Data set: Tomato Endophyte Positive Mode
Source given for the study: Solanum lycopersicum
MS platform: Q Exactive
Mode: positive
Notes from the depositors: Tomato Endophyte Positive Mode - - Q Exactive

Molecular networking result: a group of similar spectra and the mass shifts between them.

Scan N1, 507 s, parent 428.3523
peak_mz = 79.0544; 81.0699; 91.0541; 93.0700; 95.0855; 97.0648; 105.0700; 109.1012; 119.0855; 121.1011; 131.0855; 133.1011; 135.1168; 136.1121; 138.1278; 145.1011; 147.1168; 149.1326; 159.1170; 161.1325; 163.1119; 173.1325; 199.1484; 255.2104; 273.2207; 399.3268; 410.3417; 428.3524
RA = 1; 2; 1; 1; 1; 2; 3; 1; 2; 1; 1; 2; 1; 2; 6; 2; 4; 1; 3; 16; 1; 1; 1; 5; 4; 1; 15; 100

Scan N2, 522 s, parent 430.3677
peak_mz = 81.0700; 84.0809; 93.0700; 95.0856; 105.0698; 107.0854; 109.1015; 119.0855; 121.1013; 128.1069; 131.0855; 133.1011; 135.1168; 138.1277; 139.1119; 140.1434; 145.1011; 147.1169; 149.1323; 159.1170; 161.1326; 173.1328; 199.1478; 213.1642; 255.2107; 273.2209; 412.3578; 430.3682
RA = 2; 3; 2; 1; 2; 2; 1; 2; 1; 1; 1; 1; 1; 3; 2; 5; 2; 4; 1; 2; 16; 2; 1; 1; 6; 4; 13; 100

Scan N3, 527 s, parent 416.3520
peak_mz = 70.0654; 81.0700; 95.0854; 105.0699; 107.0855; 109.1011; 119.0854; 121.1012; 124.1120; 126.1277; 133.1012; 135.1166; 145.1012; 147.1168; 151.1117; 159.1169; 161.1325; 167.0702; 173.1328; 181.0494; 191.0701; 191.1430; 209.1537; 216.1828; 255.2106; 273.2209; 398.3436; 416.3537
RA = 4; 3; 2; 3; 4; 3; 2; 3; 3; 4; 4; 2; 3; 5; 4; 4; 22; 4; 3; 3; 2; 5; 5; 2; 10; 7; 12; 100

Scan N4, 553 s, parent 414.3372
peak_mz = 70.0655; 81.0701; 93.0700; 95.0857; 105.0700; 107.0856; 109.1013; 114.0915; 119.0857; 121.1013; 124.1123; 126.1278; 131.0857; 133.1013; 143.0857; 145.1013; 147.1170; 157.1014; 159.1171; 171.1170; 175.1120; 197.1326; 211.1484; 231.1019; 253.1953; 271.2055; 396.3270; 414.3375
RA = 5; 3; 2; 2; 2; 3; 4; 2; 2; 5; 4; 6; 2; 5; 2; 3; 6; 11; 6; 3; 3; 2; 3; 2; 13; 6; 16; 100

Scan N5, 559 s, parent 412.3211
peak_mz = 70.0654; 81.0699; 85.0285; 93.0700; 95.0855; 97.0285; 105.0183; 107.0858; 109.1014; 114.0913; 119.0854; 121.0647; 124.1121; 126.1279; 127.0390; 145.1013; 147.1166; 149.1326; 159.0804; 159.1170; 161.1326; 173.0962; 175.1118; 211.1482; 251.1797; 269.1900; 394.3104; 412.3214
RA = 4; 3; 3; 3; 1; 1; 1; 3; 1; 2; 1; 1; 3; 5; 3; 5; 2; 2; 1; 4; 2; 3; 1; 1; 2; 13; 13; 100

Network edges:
N2 vs N3: delta m/z 14.0157, +CH2
N3 vs N4: delta m/z 2.0148, +H2
N3 vs N5: delta m/z 4.0309, +H4
N2 vs N1: delta m/z 2.0154, +H2

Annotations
N3: Formula C27H45NO2, ion [M+H]+. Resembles Tomatidine (CC1CCC2(NC1)OC1CC3C4CCC5CC(O)CCC5(C)C4CCC3(C)C1C2C) but not peak for peak; possibly an isomer. Compound class: Lipids and lipid-like molecules > Steroids and steroid derivatives.
N2: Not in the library, but it fragments like Tomatidine (CC1CCC2(NC1)OC1CC3C4CCC5CC(O)CCC5(C)C4CCC3(C)C1C2C) offset by +14.0157 = +CH2. Likely C28H47NO2, observed as [M+H]+. The formula is firmer than the structure.
N4: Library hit: Solasodine; C27H43NO2; [M+H]+; CC1CCC2(NC1)OC1CC3C4CC=C5CC(O)CCC5(C)C4CCC3(C)C1C2C.
N5: Composition C27H42NO2+; not identified further. Estimated probability 1.00.
N1: C28H46NO2+; most likely C28H45NO2 as [M+H]+. No structure assigned. Likely class: Steroids and steroid derivatives. Estimated probability 0.77.
